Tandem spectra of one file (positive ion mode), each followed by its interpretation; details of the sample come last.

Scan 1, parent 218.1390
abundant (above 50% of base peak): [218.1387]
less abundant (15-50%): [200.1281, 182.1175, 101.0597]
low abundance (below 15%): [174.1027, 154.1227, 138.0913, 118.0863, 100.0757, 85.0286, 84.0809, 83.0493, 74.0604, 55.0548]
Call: The ion is C10H20NO4+. tR 0.4 min.
Fragment ions: 55.0548: C4H7+; 74.0604: C3H8NO+; 83.0493: C5H7O+; 84.0809: C5H10N+; 85.0286: C4H5O2+; 100.0757: C5H10NO+; 101.0597: C5H9O2+; 118.0863: C5H12NO2+; 138.0913: C8H12NO+ (C2H8O3 lost); 154.1227: C9H16NO+ (CH2O2 + H2O lost); 182.1175: C10H16NO2+ (2 H2O lost); 200.1281: C10H18NO3+ (H2O lost); 218.1387: C10H20NO4+ (precursor)

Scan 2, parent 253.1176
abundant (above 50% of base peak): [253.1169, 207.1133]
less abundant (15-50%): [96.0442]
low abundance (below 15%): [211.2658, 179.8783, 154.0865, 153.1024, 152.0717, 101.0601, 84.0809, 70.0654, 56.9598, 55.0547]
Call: Tentative composition C12H17N2O4+. tR 0.6 min.
Fragment ions: 55.0547: C4H7+; 70.0654: C4H8N+; 84.0809: C5H10N+; 96.0442: C5H6NO+; 101.0601: C5H9O2+; 153.1024: C8H13N2O+; 154.0865: C8H12NO2+ (C4H5NO2 lost); 207.1133: C11H15N2O2+ (CH2O2 lost); 253.1169: C12H17N2O4+ (precursor)

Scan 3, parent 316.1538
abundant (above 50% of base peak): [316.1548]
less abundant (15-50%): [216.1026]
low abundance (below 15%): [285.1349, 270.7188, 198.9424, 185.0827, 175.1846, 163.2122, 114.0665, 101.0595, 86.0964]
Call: The ion is C18H22NO4+. tR 1.3 min.
Fragment ions: 86.0964: C5H12N+; 101.0595: C5H9O2+; 185.0827: C12H11NO+•; 216.1026: C13H14NO2+; 285.1349: C17H19NO3+•; 316.1548: C18H22NO4+ (precursor)

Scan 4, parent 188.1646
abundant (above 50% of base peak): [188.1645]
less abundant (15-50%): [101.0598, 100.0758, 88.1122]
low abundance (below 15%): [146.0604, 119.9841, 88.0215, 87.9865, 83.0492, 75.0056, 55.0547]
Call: C10H22NO2+; most likely C10H21NO2 as [M+H]+. No structure assigned. tR 1.3 min.
Fragment ions: 55.0547: C4H7+; 83.0492: C5H7O+; 88.1122: C5H14N+; 100.0758: C5H10NO+ (C5H12O lost); 101.0598: C5H9O2+ (C5H13N lost); 188.1645: C10H22NO2+ (precursor)

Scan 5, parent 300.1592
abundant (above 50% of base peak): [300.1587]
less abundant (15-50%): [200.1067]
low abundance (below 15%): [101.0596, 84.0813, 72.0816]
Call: The ion is C18H22NO3+. tR 2.6 min.
Fragment ions: 72.0816: C4H10N+; 84.0813: C5H10N+; 101.0596: C5H9O2+; 200.1067: C13H14NO+; 300.1587: C18H22NO3+ (precursor)

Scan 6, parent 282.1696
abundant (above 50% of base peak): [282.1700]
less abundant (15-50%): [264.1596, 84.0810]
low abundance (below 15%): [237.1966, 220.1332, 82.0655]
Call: C15H24NO4+; most likely C15H23NO4 as [M+H]+. No structure assigned. tR 2.6 min.
Fragment ions: 82.0655: C5H8N+; 84.0810: C5H10N+; 220.1332: C13H18NO2+ (C2H6O2 lost); 264.1596: C15H22NO3+ (H2O lost); 282.1700: C15H24NO4+ (precursor)
Chance of each structure for C15H23NO4 [M+H]+: ethyl 4-[bis(2-hydroxypropyl)amino]benzoate, CCOC(=O)c1ccc(N(CC(C)O)CC(C)O)cc1, p=0.16; not listed, p=0.84

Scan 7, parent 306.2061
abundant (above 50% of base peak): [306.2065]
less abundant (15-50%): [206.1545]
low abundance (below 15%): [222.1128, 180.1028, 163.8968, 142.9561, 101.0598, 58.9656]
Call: The ion is C18H28NO3+. tR 3.0 min.
Fragment ions: 101.0598: C5H9O2+; 180.1028: C10H14NO2+; 206.1545: C13H20NO+; 222.1128: C12H16NO3+ (C6H12 lost); 306.2065: C18H28NO3+ (precursor)

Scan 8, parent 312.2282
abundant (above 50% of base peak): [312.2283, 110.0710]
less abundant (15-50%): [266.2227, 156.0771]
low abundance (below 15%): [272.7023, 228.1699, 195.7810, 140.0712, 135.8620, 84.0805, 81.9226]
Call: C16H30N3O3+; most likely C16H29N3O3 as [M+H]+. No structure assigned. tR 3.1 min.
Fragment ions: 84.0805: C5H10N+; 110.0710: C5H8N3+; 140.0712: C7H10NO2+; 156.0771: C6H10N3O2+; 228.1699: C11H22N3O2+ (C5H8O lost); 266.2227: C15H28N3O+ (CH2O2 lost); 312.2283: C16H30N3O3+ (precursor)

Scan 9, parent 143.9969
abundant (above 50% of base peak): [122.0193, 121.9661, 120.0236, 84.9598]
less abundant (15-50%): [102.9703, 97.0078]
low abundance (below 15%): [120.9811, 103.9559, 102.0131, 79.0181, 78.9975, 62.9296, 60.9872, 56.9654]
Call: No annotation. tR 3.1 min.

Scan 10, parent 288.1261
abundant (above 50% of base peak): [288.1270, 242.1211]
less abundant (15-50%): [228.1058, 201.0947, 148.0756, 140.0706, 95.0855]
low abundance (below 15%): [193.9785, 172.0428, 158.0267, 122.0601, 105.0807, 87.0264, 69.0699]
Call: The ion is C13H22NO4S+. Likely class: Carboxylic acids and derivatives. tR 3.1 min.
Fragment ions: 69.0699: C5H9+; 87.0264: C4H7S+; 95.0855: C7H11+; 122.0601: C7H8NO+; 140.0706: C7H10NO2+; 148.0756: C9H10NO+; 158.0267: C6H8NO2S+; 172.0428: C7H10NO2S+; 201.0947: C10H17O2S+ (C3H5NO2 lost); 228.1058: C11H18NO2S+ (C2H4O2 lost); 242.1211: C12H20NO2S+ (CH2O2 lost); 288.1270: C13H22NO4S+ (precursor)

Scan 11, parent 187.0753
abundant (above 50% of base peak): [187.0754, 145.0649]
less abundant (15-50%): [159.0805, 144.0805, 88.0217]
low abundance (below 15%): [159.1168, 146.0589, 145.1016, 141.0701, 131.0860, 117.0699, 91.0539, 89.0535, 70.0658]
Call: The ion is C12H11O2+. tR 3.3 min.
Fragment ions: 91.0539: C7H7+ (C5H4O2 lost); 117.0699: C9H9+ (C3H2O2 lost); 131.0860: C10H11+ (C2O2 lost); 145.0649: C10H9O+ (C2H2O lost); 159.0805: C11H11O+ (CO lost); 187.0754: C12H11O2+ (precursor)

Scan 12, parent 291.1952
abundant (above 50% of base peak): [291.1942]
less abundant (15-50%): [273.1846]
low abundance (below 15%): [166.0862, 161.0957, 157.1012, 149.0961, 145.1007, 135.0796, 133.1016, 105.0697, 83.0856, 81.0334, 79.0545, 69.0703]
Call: The ion is C18H27O3+. tR 3.5 min.
Fragment ions: 69.0703: C5H9+; 79.0545: C6H7+; 81.0334: C5H5O+; 83.0856: C6H11+; 105.0697: C8H9+; 133.1016: C10H13+; 135.0796: C9H11O+; 145.1007: C11H13+; 149.0961: C10H13O+; 157.1012: C12H13+; 161.0957: C11H13O+; 273.1846: C18H25O2+ (H2O lost); 291.1942: C18H27O3+ (precursor)

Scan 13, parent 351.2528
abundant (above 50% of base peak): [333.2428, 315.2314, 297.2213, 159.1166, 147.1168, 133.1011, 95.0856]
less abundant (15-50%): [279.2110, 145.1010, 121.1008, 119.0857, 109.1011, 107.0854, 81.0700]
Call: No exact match. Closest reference: pregnenolone, CC(=O)C1CCC2C3CC=C4CC(O)CCC4(C)C3CCC12C ([M+H]+ 317.2475), shifted by +34.0055 (+H2O2). That gives C21H34O4 ([M+H]+). The formula is firmer than the structure. tR 4.0 min.
Fragment ions: 81.0700: C6H9+; 95.0856: C7H11+; 107.0854: C8H11+; 109.1011: C8H13+; 119.0857: C9H11+; 121.1008: C9H13+; 133.1011: C10H13+; 145.1010: C11H13+; 147.1168: C11H15+; 159.1166: C12H15+; 315.2314: C21H31O2+ (2 H2O lost); 333.2428: C21H33O3+ (H2O lost)

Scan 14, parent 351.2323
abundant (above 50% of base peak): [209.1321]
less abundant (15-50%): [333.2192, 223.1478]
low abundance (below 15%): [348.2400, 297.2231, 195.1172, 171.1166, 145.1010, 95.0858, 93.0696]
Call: Tentative composition C24H31O2+. tR 4.0 min.
Fragment ions: 93.0696: C7H9+; 95.0858: C7H11+; 145.1010: C11H13+; 171.1166: C13H15+; 195.1172: C15H15+; 209.1321: C16H17+; 223.1478: C17H19+

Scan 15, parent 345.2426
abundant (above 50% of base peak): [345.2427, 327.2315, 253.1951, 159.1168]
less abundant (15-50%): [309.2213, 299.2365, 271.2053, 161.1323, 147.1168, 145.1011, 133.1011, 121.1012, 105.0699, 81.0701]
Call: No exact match. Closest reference: 9-acetyl-17-hydroxy-10,14-dimethyl-20-oxahexacyclo[11.9.0.0<2,10>.0<4,9>.0<14, 19>.0<19,21>]docosane, CC(=O)C12CCCCC1CC1C3CC4OC45CC(O)CCC5(C)C3CCC12C ([M+H]+ 387.2894), shifted by -42.0470 (-C3H6). Likely C22H32O3, observed as [M+H]+. The scaffold is a hypothesis. tR 4.1 min.
Fragment ions: 81.0701: C6H9+; 105.0699: C8H9+; 121.1012: C9H13+; 133.1011: C10H13+; 145.1011: C11H13+; 147.1168: C11H15+; 159.1168: C12H15+; 161.1323: C12H17+; 309.2213: C22H29O+ (2 H2O lost); 327.2315: C22H31O2+ (H2O lost); 345.2427: C22H33O3+ (precursor)

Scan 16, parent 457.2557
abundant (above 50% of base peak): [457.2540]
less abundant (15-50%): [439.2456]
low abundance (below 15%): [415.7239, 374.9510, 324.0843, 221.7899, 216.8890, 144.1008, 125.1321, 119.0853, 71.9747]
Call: The ion is C25H38NaO6+. tR 4.2 min.
Fragment ions: 119.0853: C9H11+; 125.1321: C9H17+; 439.2456: C25H36NaO5+ (H2O lost); 457.2540: C25H38NaO6+ (precursor)

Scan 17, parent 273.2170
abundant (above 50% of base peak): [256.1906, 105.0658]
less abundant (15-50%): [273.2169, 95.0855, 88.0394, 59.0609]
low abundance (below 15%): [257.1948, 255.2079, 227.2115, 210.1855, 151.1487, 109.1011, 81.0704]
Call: C14H29N2O3+; most likely C14H28N2O3 as [M+H]+. No structure assigned. Likely class: Carboxylic acids and derivatives. tR 4.3 min.
Fragment ions: 59.0609: C2H7N2+; 81.0704: C6H9+; 88.0394: C3H6NO2+; 95.0855: C7H11+; 105.0658: C3H9N2O2+; 109.1011: C8H13+; 210.1855: C13H24NO+ (CH5NO2 lost); 227.2115: C13H27N2O+ (CH2O2 lost); 256.1906: C14H26NO3+ (NH3 lost); 273.2169: C14H29N2O3+ (precursor)

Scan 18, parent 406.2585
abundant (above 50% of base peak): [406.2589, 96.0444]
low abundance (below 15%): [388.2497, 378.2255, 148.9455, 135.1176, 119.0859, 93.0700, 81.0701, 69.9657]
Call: The ion is C23H36NO5+. tR 4.7 min.
Fragment ions: 81.0701: C6H9+; 93.0700: C7H9+; 96.0444: C5H6NO+; 119.0859: C9H11+; 135.1176: C10H15+; 388.2497: C23H34NO4+ (H2O lost); 406.2589: C23H36NO5+ (precursor)

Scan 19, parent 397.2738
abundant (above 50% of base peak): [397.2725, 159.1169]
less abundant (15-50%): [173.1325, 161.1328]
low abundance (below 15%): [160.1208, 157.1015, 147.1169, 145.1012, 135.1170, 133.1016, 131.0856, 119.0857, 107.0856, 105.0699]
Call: Tentative composition C26H37O3+. tR 4.8 min.
Fragment ions: 105.0699: C8H9+; 107.0856: C8H11+; 119.0857: C9H11+; 131.0856: C10H11+; 133.1016: C10H13+; 135.1170: C10H15+; 145.1012: C11H13+; 147.1169: C11H15+; 157.1015: C12H13+; 159.1169: C12H15+; 161.1328: C12H17+; 173.1325: C13H17+; 397.2725: C26H37O3+ (precursor)

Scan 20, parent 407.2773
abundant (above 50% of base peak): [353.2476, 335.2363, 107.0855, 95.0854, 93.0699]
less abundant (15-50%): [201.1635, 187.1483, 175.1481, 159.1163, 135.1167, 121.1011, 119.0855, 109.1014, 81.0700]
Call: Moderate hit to 3-alpha-7-beta-12-keto, C12C(O)CC3CC(O)CCC3(C)C1CC(=O)C1(C)C(C(C)CCC(=O)O)CCC21; C24H38O5 as [M+H]+. The formula is firmer than the structure. Could also be CC(CCC(=O)O)C1CCC2C3C(=O)C(O)C4CC(O)CCC4(C)C3CCC12C. Belongs to Steroids and steroid derivatives. tR 5.0 min.
Fragment ions: 81.0700: C6H9+; 93.0699: C7H9+; 95.0854: C7H11+; 107.0855: C8H11+; 109.1014: C8H13+; 119.0855: C9H11+; 121.1011: C9H13+; 135.1167: C10H15+; 159.1163: C12H15+; 187.1483: C14H19+; 335.2363: C24H31O+ (H8O4 lost); 353.2476: C24H33O2+ (3 H2O lost)

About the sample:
Organism or sample type: Rattus norvegicus
Acquired on: Q Exactive
Study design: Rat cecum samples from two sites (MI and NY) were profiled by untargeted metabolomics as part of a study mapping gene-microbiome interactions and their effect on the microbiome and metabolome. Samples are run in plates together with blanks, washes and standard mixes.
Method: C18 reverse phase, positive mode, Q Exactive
Extract: 50% MeOH
Setting: site MI
Material: cecum
Project: CMI - SEED - Cecum Metabolomics
Tags: rat, cecum, SEED, CMI
Accession: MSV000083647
